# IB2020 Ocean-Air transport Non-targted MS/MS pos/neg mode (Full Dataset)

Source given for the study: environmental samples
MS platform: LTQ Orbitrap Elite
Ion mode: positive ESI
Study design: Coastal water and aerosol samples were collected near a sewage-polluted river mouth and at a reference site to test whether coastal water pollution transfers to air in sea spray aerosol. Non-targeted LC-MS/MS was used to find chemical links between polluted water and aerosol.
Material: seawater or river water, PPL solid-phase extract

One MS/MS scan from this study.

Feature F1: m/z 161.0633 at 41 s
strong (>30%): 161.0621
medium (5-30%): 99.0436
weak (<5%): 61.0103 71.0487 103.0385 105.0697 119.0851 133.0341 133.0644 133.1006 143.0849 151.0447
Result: Ion formula C7H13O2S+; adduct and structure open. This ion alone may not settle the call. Confidence 0.91.
Peak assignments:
m/z 61.0103 C2H5S+ (C5H8O2 lost)
m/z 71.0487 C4H7O+ (C3H6OS lost)
m/z 99.0436 C5H7O2+ (C2H6S lost)
m/z 161.0621 C7H13O2S+ precursor
